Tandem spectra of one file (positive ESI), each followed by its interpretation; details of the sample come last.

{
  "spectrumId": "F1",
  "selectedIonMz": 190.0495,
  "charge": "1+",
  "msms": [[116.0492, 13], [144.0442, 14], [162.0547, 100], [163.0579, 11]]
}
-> Composition C10H8NO3+; not identified further. tR 61 s.
Peaks:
- 162.0547 = C9H8NO2+ loss of CO
- 144.0442 = C9H6NO+ loss of CH2O2
- 116.0492 = C8H6N+ loss of C2H2O3

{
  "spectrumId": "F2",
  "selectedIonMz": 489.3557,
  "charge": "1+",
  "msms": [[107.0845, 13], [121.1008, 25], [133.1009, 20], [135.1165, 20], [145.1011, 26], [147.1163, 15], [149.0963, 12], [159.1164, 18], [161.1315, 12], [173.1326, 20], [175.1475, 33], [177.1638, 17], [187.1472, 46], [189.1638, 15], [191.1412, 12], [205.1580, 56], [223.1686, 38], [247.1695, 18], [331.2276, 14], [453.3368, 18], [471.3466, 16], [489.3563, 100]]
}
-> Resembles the [M+H-H2O]+ spectrum of Arjungenin (CC1(C)CCC2(C(=O)O)CCC3(C)C(=CCC4C5(C)CC(O)C(O)C(C)(CO)C5CCC43C)C2C1O, m/z 487.3418); the precursor differs by +H2. That gives C30H49O5+. The scaffold is a hypothesis. tR 251 s.
Peaks:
- 489.3563 = C30H49O5+ (precursor)
- 453.3368 = C30H45O3+ loss of 2 H2O
- 223.1686 = C14H23O2+
- 205.1580 = C14H21O+
- 189.1638 = C14H21+
- 187.1472 = C14H19+
- 177.1638 = C13H21+
- 175.1475 = C13H19+
- 161.1315 = C12H17+
- 159.1164 = C12H15+
- 135.1165 = C10H15+
- 107.0845 = C8H11+

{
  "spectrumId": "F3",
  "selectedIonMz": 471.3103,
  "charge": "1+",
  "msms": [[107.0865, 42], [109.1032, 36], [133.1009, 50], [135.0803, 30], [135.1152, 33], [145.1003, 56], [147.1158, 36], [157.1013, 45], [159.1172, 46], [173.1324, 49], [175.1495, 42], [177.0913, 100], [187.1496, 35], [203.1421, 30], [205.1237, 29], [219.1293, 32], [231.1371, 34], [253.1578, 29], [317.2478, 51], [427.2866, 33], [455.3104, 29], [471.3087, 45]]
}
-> Composition C29H43O5+; not identified further. tR 265 s.
Peaks:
- 471.3087 = C29H43O5+ (precursor)
- 317.2478 = C21H33O2+
- 253.1578 = C18H21O+
- 231.1371 = C15H19O2+
- 203.1421 = C14H19O+
- 177.0913 = C11H13O2+
- 159.1172 = C12H15+
- 157.1013 = C12H13+
- 135.0803 = C9H11O+

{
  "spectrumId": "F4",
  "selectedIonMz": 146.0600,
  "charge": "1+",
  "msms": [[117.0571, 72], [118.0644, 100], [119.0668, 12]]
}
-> Composition C9H8NO+; not identified further. tR 183 s.
Peaks:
- 118.0644 = C8H8N+ loss of CO
- 117.0571 = C8H7N+•

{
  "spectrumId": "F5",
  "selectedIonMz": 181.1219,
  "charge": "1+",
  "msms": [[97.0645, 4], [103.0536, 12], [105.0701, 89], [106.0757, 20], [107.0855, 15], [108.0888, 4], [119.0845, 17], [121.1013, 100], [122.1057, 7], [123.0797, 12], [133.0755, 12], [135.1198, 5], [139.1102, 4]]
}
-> Composition C11H17O2+; not identified further. tR 155 s.
Peaks:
- 123.0797 = C8H11O+ loss of C3H6O
- 119.0845 = C9H11+ loss of C2H6O2
- 107.0855 = C8H11+ loss of C3H6O2
- 105.0701 = C8H9+ loss of C3H8O2
- 103.0536 = C8H7+ loss of C3H10O2
- 97.0645 = C6H9O+ loss of C5H8O

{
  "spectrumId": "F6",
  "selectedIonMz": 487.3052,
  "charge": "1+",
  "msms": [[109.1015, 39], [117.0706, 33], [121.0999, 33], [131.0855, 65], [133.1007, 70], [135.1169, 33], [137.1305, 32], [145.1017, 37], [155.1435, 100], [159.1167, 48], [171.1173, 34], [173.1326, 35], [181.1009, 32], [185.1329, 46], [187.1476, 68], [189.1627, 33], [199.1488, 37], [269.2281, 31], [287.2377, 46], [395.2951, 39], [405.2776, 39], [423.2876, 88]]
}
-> Composition C29H43O6+; not identified further. tR 285 s.
Peaks:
- 423.2876 = C28H39O3+ loss of CH2O2 + H2O
- 405.2776 = C28H37O2+ loss of CH6O4
- 395.2951 = C27H39O2+ loss of C2H4O4
- 287.2377 = C20H31O+
- 199.1488 = C15H19+
- 189.1627 = C14H21+
- 187.1476 = C14H19+
- 185.1329 = C14H17+
- 181.1009 = C14H13+
- 171.1173 = C13H15+
- 159.1167 = C12H15+
- 155.1435 = C10H19O+
- 135.1169 = C10H15+
- 131.0855 = C10H11+
- 117.0706 = C9H9+
- 109.1015 = C8H13+

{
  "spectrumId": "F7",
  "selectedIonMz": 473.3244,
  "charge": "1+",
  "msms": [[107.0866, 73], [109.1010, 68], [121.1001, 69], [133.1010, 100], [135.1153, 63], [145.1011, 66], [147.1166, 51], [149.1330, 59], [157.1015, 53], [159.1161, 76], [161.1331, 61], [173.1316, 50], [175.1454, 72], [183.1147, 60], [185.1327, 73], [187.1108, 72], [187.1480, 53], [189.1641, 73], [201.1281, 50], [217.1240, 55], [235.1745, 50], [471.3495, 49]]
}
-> Composition C29H45O5+; not identified further. tR 298 s.
Peaks:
- 201.1281 = C14H17O+
- 189.1641 = C14H21+
- 187.1480 = C14H19+
- 187.1108 = C13H15O+
- 185.1327 = C14H17+
- 161.1331 = C12H17+
- 159.1161 = C12H15+
- 157.1015 = C12H13+
- 149.1330 = C11H17+
- 109.1010 = C8H13+

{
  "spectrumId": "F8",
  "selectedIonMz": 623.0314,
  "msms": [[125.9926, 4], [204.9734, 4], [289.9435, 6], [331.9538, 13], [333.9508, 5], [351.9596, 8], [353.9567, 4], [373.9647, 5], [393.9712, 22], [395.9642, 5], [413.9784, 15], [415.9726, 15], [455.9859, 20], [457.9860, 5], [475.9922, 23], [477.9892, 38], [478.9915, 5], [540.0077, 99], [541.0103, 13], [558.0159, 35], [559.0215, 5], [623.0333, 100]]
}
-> Unassigned. tR 63 s.

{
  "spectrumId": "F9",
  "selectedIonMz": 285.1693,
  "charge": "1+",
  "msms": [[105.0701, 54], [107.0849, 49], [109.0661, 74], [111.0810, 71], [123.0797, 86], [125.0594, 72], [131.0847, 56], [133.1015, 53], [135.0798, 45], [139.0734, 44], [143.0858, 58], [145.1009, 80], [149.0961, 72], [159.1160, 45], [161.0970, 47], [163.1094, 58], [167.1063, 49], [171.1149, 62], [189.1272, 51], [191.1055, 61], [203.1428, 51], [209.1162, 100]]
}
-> Composition C15H25O5+; not identified further. tR 182 s.
Peaks:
- 209.1162 = C12H17O3+ loss of C3H8O2
- 203.1428 = C14H19O+ loss of CH6O4
- 189.1272 = C13H17O+ loss of C2H8O4
- 167.1063 = C10H15O2+
- 159.1160 = C12H15+
- 149.0961 = C10H13O+
- 143.0858 = C11H11+
- 135.0798 = C9H11O+
- 131.0847 = C10H11+
- 125.0594 = C7H9O2+
- 123.0797 = C8H11O+
- 111.0810 = C7H11O+
- 107.0849 = C8H11+
- 105.0701 = C8H9+

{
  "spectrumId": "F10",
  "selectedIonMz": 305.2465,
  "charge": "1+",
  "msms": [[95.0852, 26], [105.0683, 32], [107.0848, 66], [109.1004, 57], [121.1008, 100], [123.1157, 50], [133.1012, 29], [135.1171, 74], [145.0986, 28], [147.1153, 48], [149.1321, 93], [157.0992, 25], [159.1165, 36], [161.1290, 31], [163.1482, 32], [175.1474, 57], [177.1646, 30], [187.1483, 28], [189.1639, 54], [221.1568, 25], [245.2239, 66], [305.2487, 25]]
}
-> Composition C20H33O2+; not identified further. tR 217 s.
Peaks:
- 305.2487 = C20H33O2+ (precursor)
- 189.1639 = C14H21+
- 187.1483 = C14H19+
- 177.1646 = C13H21+
- 175.1474 = C13H19+
- 163.1482 = C12H19+
- 159.1165 = C12H15+
- 149.1321 = C11H17+
- 135.1171 = C10H15+
- 123.1157 = C9H15+
- 109.1004 = C8H13+
- 107.0848 = C8H11+
- 95.0852 = C7H11+

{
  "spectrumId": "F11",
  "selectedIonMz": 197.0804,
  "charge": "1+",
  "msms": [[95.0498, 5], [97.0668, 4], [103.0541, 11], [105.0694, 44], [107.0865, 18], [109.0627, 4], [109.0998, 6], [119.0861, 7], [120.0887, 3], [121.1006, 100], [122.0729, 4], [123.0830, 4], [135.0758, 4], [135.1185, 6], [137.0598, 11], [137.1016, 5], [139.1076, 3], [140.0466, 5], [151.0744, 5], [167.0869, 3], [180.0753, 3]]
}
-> Composition C10H13O4+; not identified further. tR 149 s.
Peaks:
- 151.0744 = C9H11O2+ loss of CH2O2
- 137.0598 = C8H9O2+ loss of C2H4O2
- 119.0861 = C9H11+ loss of CH2O4
- 105.0694 = C8H9+ loss of C2H4O4
- 103.0541 = C8H7+ loss of C2H6O4
- 95.0498 = C6H7O+

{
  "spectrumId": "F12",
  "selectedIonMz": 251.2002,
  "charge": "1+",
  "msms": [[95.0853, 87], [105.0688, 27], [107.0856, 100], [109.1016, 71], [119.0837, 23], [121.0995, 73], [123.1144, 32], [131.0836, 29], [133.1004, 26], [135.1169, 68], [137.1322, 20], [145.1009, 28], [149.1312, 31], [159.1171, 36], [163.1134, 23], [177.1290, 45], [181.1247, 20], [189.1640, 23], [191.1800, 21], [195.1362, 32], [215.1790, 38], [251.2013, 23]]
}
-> C16H27O2+; most likely C16H26O2 as [M+H]+. No structure assigned. tR 228 s.
Structure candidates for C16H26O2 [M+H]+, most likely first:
- Sclareolide, CC1(C)CCCC2(C)C1CCC1(C)OC(=O)CC12 0.11
- not listed 0.89
Peaks:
- 251.2013 = C16H27O2+ (precursor)
- 215.1790 = C16H23+ loss of 2 H2O
- 191.1800 = C14H23+ loss of C2H4O2
- 189.1640 = C14H21+ loss of C2H6O2
- 137.1322 = C10H17+
- 135.1169 = C10H15+
- 109.1016 = C8H13+
- 107.0856 = C8H11+
- 105.0688 = C8H9+
- 95.0853 = C7H11+

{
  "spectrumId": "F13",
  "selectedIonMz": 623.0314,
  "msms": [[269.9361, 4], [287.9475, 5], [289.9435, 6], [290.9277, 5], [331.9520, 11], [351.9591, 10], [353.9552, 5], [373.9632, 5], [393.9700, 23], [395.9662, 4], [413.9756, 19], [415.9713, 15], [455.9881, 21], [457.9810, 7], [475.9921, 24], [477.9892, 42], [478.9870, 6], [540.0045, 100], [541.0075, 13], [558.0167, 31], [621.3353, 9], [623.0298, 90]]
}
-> No annotation. tR 260 s.

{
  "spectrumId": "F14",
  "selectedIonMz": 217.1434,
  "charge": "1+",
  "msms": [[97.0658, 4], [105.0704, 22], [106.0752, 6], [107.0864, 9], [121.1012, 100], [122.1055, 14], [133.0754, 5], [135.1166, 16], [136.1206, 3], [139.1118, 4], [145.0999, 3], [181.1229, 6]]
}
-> Composition C11H21O4+; not identified further. Another ion of the same compound would help confirm this. tR 153 s.
Peaks:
- 181.1229 = C11H17O2+ loss of 2 H2O
- 135.1166 = C10H15+ loss of CH6O4
- 107.0864 = C8H11+
- 105.0704 = C8H9+

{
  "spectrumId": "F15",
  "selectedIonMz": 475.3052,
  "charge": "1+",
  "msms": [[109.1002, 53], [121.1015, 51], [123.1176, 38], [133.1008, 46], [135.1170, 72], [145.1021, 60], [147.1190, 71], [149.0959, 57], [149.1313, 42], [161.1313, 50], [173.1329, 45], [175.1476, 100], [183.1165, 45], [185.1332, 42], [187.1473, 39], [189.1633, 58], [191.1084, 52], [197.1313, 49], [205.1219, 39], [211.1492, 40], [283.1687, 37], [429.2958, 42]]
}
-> Composition C28H43O6+; not identified further. tR 301 s.
Structure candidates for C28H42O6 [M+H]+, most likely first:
- Ambruticin, CCC1OC(C(C)=CC(C)C=CC2C(C)C2C=CC2OC(CC(=O)O)CC(O)C2O)CC=C1C 0.32
- not listed 0.68
Peaks:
- 283.1687 = C19H23O2+
- 205.1219 = C13H17O2+
- 197.1313 = C15H17+
- 189.1633 = C14H21+
- 187.1473 = C14H19+
- 185.1332 = C14H17+
- 183.1165 = C14H15+
- 175.1476 = C13H19+
- 149.1313 = C11H17+
- 149.0959 = C10H13O+
- 135.1170 = C10H15+
- 123.1176 = C9H15+
- 109.1002 = C8H13+

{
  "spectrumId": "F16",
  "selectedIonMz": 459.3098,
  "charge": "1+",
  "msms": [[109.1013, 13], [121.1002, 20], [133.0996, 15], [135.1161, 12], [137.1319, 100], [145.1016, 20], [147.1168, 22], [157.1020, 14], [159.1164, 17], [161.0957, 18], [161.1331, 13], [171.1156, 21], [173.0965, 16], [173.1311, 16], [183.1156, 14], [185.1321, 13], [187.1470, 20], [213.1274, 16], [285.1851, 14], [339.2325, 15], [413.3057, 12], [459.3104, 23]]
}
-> Level 4: C28H43O5+. tR 282 s.
Peaks:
- 459.3104 = C28H43O5+ (precursor)
- 413.3057 = C27H41O3+ loss of CH2O2
- 339.2325 = C23H31O2+
- 285.1851 = C19H25O2+
- 213.1274 = C15H17O+
- 187.1470 = C14H19+
- 185.1321 = C14H17+
- 173.0965 = C12H13O+
- 161.1331 = C12H17+
- 161.0957 = C11H13O+
- 159.1164 = C12H15+
- 157.1020 = C12H13+
- 137.1319 = C10H17+
- 135.1161 = C10H15+
- 109.1013 = C8H13+

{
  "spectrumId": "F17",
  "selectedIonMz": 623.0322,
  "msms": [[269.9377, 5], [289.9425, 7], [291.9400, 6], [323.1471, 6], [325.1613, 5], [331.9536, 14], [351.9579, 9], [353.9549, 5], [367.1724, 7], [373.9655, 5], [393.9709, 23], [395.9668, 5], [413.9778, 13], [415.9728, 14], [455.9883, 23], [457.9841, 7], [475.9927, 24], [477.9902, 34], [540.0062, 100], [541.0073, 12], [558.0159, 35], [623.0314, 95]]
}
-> No annotation. tR 164 s.

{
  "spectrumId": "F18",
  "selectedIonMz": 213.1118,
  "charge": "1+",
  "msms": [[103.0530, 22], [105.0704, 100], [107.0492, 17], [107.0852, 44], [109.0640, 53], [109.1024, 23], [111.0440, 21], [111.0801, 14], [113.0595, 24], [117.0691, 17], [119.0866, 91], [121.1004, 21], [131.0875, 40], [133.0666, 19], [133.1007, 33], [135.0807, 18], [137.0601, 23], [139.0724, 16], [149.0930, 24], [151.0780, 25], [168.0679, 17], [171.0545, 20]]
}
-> Composition C11H17O4+; not identified further. tR 68 s.
Peaks:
- 137.0601 = C8H9O2+ loss of C3H8O2
- 135.0807 = C9H11O+ loss of C2H6O3
- 117.0691 = C9H9+ loss of C2H8O4
- 113.0595 = C6H9O2+
- 111.0801 = C7H11O+
- 111.0440 = C6H7O2+
- 109.0640 = C7H9O+
- 107.0852 = C8H11+
- 107.0492 = C7H7O+
- 105.0704 = C8H9+

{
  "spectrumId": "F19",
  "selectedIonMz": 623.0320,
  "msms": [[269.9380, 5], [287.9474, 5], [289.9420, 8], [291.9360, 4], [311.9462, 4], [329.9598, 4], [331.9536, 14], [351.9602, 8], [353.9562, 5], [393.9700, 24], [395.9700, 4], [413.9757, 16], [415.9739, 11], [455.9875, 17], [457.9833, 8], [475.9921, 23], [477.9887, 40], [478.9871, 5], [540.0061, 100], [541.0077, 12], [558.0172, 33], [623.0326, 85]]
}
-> Not annotated. tR 97 s.

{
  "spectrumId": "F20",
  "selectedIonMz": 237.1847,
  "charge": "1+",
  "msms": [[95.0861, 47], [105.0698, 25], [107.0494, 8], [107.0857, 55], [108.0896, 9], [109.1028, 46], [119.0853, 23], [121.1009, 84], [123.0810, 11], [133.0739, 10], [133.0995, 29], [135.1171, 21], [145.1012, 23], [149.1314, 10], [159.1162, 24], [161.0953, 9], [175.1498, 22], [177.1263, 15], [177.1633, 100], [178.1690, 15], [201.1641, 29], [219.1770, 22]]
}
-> Composition C15H25O2+; not identified further. tR 196 s.
Peaks:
- 201.1641 = C15H21+ loss of 2 H2O
- 177.1633 = C13H21+ loss of C2H4O2
- 177.1263 = C12H17O+ loss of C3H8O
- 159.1162 = C12H15+ loss of C3H10O2
- 149.1314 = C11H17+ loss of C4H8O2
- 135.1171 = C10H15+
- 123.0810 = C8H11O+
- 119.0853 = C9H11+
- 107.0857 = C8H11+
- 107.0494 = C7H7O+
- 105.0698 = C8H9+
- 95.0861 = C7H11+

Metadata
Sample origin: Atta texana
Mass spectrometer: maXis
Study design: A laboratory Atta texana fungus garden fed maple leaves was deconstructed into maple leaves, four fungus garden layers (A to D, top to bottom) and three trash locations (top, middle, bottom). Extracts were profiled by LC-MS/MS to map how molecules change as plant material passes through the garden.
Material: fungus garden
Method: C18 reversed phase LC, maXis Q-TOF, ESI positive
Setting: fungus garden layer C
Extract: dichloromethane-methanol (2:1)
Data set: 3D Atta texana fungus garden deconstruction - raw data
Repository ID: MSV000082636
